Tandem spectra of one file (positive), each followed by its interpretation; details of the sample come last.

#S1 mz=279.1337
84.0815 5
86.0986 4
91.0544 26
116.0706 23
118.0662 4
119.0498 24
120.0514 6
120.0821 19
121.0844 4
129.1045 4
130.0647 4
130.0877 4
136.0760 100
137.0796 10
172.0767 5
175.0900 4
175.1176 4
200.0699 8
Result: tyrosyl-proline, NC(Cc1ccc(O)cc1)C(=O)N1CCCC1C(=O)O or a close isomer (C14H18N2O4, [M+H]+). Likely class: Carboxylic acids and derivatives. Estimated probability 0.93. It comes off at 188 s.
Chance of each structure for C14H18N2O4 [M+H]+: tyrosyl-proline, NC(Cc1ccc(O)cc1)C(=O)N1CCCC1C(=O)O: 0.93; not listed: 0.07
Annotated peaks: 172.0767 C11H10NO+; 136.0760 C8H10NO+; 119.0498 C8H7O+; 118.0662 C8H8N+; 116.0706 C5H10NO2+; 91.0544 C7H7+; 84.0815 C5H10N+

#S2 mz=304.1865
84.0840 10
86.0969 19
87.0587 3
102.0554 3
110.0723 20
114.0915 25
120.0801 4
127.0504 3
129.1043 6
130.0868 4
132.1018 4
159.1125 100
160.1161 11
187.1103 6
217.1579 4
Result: Ion C13H26N3O5+, likely [M+H]+ of C13H25N3O5; structure open. Estimated probability 0.96. It comes off at 189 s.
Chance of each structure for C13H25N3O5 [M+H]+: Ser-Val-Val, CC(C)C(NC(=O)C(NC(=O)C(N)CO)C(C)C)C(=O)O: 0.38; not listed: 0.62
Annotated peaks: 159.1125 C7H15N2O2+; 132.1018 C6H14NO2+; 114.0915 C6H12NO+; 110.0723 C5H8N3+; 86.0969 C5H12N+

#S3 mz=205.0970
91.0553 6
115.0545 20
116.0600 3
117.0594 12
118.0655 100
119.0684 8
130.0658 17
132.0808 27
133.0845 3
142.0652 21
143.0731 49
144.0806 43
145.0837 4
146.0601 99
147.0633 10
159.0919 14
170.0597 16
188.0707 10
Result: [M+H]+, C11H12N2O2, NC(Cc1c[nH]c2ccccc12)C(=O)O, Tryptophan [level 2]. Belongs to Organoheterocyclic compounds / Indoles and derivatives. It comes off at 192 s.
Annotated peaks: 188.0707 C11H10NO2+ loss of NH3; 170.0597 C11H8NO+ loss of H2O + NH3; 159.0919 C10H11N2+ tryptophan immonium; 146.0601 C9H8NO+ loss of C2H5NO; 144.0806 C10H10N+ loss of CH3NO2; 143.0731 C10H9N+•; 142.0652 C10H8N+ loss of CH5NO2; 132.0808 C9H10N+ loss of C2H3NO2; 130.0658 C9H8N+ indolylmethyl (quinolinium); 118.0655 C8H8N+ loss of C3H5NO2; 115.0545 C9H7+ loss of C2H6N2O2; 91.0553 C7H7+

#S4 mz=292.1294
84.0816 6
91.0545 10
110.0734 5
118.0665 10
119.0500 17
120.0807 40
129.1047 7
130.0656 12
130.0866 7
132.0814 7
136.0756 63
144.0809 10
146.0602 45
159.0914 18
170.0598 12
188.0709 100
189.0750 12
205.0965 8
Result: Composition C14H18N3O4+; not identified further. Likely class: Carboxylic acids and derivatives. Estimated probability 0.99. It comes off at 213 s.
Chance of each structure for C14H17N3O4 [M+H]+: NC(CO)C(=O)NC(Cc1c[nH]c2ccccc12)C(=O)O: 0.30; Trp-Ser, NC(Cc1c[nH]c2ccccc12)C(=O)NC(CO)C(=O)O: 0.03; not listed: 0.67
Annotated peaks: 188.0709 C11H10NO2+; 170.0598 C11H8NO+; 159.0914 C10H11N2+; 146.0602 C9H8NO+; 144.0809 C10H10N+; 136.0756 C8H10NO+; 132.0814 C9H10N+; 130.0866 C6H12NO2+; 130.0656 C9H8N+; 120.0807 C8H10N+; 119.0500 C8H7O+; 91.0545 C7H7+; 84.0816 C5H10N+

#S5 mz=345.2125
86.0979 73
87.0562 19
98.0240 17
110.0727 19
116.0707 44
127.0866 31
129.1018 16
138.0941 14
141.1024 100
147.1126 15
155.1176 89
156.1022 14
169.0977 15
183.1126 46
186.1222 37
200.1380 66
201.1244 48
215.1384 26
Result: Ion C15H29N4O5+, likely [M+H]+ of C15H28N4O5; structure open. Estimated probability 0.94. It comes off at 216 s.
Chance of each structure for C15H28N4O5 [M+H]+: Asn-Val-Leu, CC(C)CC(NC(=O)C(NC(=O)C(N)CC(N)=O)C(C)C)C(=O)O: 0.19; Asn-Val-Ile, CCC(C)C(NC(=O)C(NC(=O)C(N)CC(N)=O)C(C)C)C(=O)O: 0.05; not listed: 0.76
Annotated peaks: 201.1244 C9H17N2O3+; 183.1126 C9H15N2O2+; 169.0977 C8H13N2O2+; 156.1022 C8H14NO2+; 155.1176 C8H15N2O+; 147.1126 C6H15N2O2+; 141.1024 C7H13N2O+; 129.1018 C6H13N2O+; 127.0866 C6H11N2O+; 116.0707 C5H10NO2+; 98.0240 C4H4NO2+; 87.0562 C3H7N2O+

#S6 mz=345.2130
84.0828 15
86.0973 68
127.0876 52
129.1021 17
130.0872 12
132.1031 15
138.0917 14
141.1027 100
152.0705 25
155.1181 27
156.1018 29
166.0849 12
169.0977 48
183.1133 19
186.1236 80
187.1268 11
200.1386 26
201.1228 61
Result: Ion C15H29N4O5+, likely [M+H]+ of C15H28N4O5; structure open. Estimated probability 0.97. It comes off at 219 s.
Chance of each structure for C15H28N4O5 [M+H]+: Asn-Leu-Val, CC(C)CC(NC(=O)C(N)CC(N)=O)C(=O)NC(C(=O)O)C(C)C: 0.07; Asn-Val-Leu, CC(C)CC(NC(=O)C(NC(=O)C(N)CC(N)=O)C(C)C)C(=O)O: 0.05; Leu-Asn-Val, CC(C)CC(N)C(=O)NC(CC(N)=O)C(=O)NC(C(=O)O)C(C)C: 0.04; not listed: 0.84
Annotated peaks: 201.1228 C9H17N2O3+; 186.1236 C8H16N3O2+; 183.1133 C9H15N2O2+; 169.0977 C8H13N2O2+; 156.1018 C8H14NO2+; 155.1181 C8H15N2O+; 152.0705 C8H10NO2+; 141.1027 C7H13N2O+; 138.0917 C8H12NO+; 132.1031 C6H14NO2+; 130.0872 C6H12NO2+; 129.1021 C6H13N2O+; 127.0876 C6H11N2O+; 86.0973 C5H12N+

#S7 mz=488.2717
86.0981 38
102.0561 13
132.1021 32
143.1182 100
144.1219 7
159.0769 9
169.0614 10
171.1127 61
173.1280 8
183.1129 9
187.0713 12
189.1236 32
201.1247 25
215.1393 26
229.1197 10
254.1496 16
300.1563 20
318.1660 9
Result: Ion C21H38N5O8+, likely [M+H]+ of C21H37N5O8; structure open. Estimated probability 0.96. It comes off at 223 s.
Annotated peaks: 318.1660 C13H24N3O6+; 300.1563 C13H22N3O5+; 254.1496 C12H20N3O3+; 229.1197 C10H17N2O4+; 215.1393 C10H19N2O3+; 201.1247 C9H17N2O3+; 189.1236 C8H17N2O3+; 187.0713 C7H11N2O4+; 183.1129 C9H15N2O2+; 173.1280 C8H17N2O2+; 171.1127 C8H15N2O2+; 169.0614 C7H9N2O3+; 159.0769 C6H11N2O3+; 143.1182 C7H15N2O+; 132.1021 C6H14NO2+; 102.0561 C4H8NO2+

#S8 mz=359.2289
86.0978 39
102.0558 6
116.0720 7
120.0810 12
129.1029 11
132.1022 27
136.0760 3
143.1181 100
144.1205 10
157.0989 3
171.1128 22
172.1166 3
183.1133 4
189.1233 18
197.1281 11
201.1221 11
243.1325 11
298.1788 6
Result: Ion C16H31N4O5+, likely [M+H]+ of C16H30N4O5; structure open. Likely class: Polypeptides. Estimated probability 0.95. It comes off at 228 s.
Annotated peaks: 197.1281 C10H17N2O2+; 189.1233 C8H17N2O3+; 171.1128 C8H15N2O2+; 143.1181 C7H15N2O+; 132.1022 C6H14NO2+; 129.1029 C6H13N2O+; 120.0810 C8H10N+; 102.0558 C4H8NO2+

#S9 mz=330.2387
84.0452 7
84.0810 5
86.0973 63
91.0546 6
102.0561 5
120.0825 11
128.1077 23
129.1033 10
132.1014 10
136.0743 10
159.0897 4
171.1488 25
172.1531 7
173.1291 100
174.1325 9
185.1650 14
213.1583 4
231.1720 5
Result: Ion C16H32N3O4+, likely [M+H]+ of C16H31N3O4; structure open. Estimated probability 0.98. It comes off at 233 s.
Annotated peaks: 185.1650 C10H21N2O+; 173.1291 C8H17N2O2+; 171.1488 C9H19N2O+; 132.1014 C6H14NO2+; 129.1033 C6H13N2O+; 128.1077 C7H14NO+; 102.0561 C4H8NO2+; 91.0546 C7H7+; 86.0973 C5H12N+; 84.0810 C5H10N+; 84.0452 C4H6NO+

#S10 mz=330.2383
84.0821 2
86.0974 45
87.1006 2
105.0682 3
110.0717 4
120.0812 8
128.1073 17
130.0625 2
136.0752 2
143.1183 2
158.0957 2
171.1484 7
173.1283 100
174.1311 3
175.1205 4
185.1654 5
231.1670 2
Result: Ion C16H32N3O4+, likely [M+H]+ of C16H31N3O4; structure open. Estimated probability 0.97. It comes off at 234 s.
Annotated peaks: 185.1654 C10H21N2O+; 173.1283 C8H17N2O2+; 128.1073 C7H14NO+; 120.0812 C8H10N+; 110.0717 C5H8N3+; 86.0974 C5H12N+

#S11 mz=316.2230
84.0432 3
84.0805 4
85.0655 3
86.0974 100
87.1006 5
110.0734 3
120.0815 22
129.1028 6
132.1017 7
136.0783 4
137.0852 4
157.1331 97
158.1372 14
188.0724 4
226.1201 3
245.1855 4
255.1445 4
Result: Ion C15H30N3O4+, likely [M+H]+ of C15H29N3O4; structure open. Estimated probability 0.96. It comes off at 236 s.
Chance of each structure for C15H29N3O4 [M+H]+: Ala-Ile-Ile, CCC(C)C(NC(=O)C(NC(=O)C(C)N)C(C)CC)C(=O)O: 0.08; Ala-Ile-Leu, CCC(C)C(NC(=O)C(C)N)C(=O)NC(CC(C)C)C(=O)O: 0.06; Ala-Leu-Ile, CCC(C)C(NC(=O)C(CC(C)C)NC(=O)C(C)N)C(=O)O: 0.05; Ala-Leu-Leu, CC(C)CC(NC(=O)C(CC(C)C)NC(=O)C(C)N)C(=O)O: 0.03; not listed: 0.78
Annotated peaks: 245.1855 C12H25N2O3+ loss of C3H5NO; 157.1331 C8H17N2O+; 132.1017 C6H14NO2+; 129.1028 C6H13N2O+; 120.0815 C8H10N+; 86.0974 C5H12N+; 84.0805 C5H10N+

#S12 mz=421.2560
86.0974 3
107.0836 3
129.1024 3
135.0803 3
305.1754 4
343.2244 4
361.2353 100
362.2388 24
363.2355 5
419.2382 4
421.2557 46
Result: Composition C22H38NaO6+; not identified further. Estimated probability 0.97. It comes off at 299 s.
Annotated peaks: 421.2557 C22H38NaO6+ precursor; 361.2353 C20H34NaO4+ loss of C2H4O2

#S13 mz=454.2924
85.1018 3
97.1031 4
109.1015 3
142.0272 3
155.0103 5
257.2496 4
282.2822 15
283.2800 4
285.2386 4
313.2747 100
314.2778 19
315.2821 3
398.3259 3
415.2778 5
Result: Fragments are those of a lysophosphatidylethanolamine. Mass fits LPE 16:0, C21H44NO7P, as [M+H]+. It comes off at 390 s.
Annotated peaks: 313.2747 C19H37O3+; 155.0103 C3H8O5P+

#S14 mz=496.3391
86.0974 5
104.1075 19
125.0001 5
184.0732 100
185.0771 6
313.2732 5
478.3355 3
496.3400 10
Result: Level 3: LPC 16:0 | C24H50NO7P | [M+H]+. It comes off at 395 s.
Annotated peaks: 496.3400 C24H51NO7P+ precursor; 184.0732 C5H15NO4P+; 125.0001 C2H6O4P+; 104.1075 C5H14NO+; 86.0974 C5H12N+

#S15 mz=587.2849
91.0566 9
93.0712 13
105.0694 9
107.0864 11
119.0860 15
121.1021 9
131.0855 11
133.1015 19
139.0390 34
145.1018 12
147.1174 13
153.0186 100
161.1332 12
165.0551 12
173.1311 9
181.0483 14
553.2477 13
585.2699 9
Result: Composition C32H43O10+; not identified further. Estimated probability 0.92. It comes off at 415 s.
Annotated peaks: 165.0551 C9H9O3+; 161.1332 C12H17+; 153.0186 C7H5O4+; 147.1174 C11H15+; 145.1018 C11H13+; 139.0390 C7H7O3+; 133.1015 C10H13+; 131.0855 C10H11+; 121.1021 C9H13+; 119.0860 C9H11+; 107.0864 C8H11+; 105.0694 C8H9+

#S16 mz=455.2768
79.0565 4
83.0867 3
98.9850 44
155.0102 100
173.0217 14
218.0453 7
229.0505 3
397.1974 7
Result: Ion C21H44O8P+, likely [M+H]+ of C21H43O8P; structure open. Likely class: Glycerophospholipids. Estimated probability 0.95. It comes off at 431 s.
Annotated peaks: 173.0217 C3H10O6P+; 155.0102 C3H8O5P+; 98.9850 H4O4P+

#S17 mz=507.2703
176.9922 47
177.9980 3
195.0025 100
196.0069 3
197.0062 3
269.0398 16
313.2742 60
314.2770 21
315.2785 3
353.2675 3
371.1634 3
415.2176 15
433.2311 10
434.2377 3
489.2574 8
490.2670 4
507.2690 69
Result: [M+Na]+ of LPG 16:0, C22H45O9P. Estimated probability 0.91. It comes off at 448 s.
Annotated peaks: 507.2690 C22H45NaO9P+ precursor; 313.2742 C19H37O3+; 195.0025 C3H9NaO6P+; 176.9922 C3H7NaO5P+

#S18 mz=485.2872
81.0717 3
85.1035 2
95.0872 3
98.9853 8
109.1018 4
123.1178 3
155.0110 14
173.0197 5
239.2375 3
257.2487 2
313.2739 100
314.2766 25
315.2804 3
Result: Lipid LPG 16:0 (C22H45O9P, [M+H]+), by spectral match. Branching and the place of the chain on the backbone are not determined. (lysophosphatidylglycerol). It comes off at 451 s.
Annotated peaks: 313.2739 C19H37O3+; 257.2487 C16H33O2+; 239.2375 C16H31O+; 155.0110 C3H8O5P+; 109.1018 C8H13+

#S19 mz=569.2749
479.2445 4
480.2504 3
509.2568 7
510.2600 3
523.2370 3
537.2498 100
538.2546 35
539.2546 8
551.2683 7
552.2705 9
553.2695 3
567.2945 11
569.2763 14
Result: Unknown. It comes off at 451 s.

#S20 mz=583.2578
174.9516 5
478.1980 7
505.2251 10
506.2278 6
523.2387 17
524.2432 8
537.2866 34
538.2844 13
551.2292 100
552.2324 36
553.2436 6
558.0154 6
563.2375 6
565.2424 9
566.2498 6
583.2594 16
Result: No confident match or formula. It comes off at 458 s.

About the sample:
Organism: Kyphosus cinerascens
Mass spectrometer: maXis
Preparation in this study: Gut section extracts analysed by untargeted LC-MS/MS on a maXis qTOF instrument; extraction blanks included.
This injection: material: hindgut; setting: wild-caught; treatment: wild diet
Dataset: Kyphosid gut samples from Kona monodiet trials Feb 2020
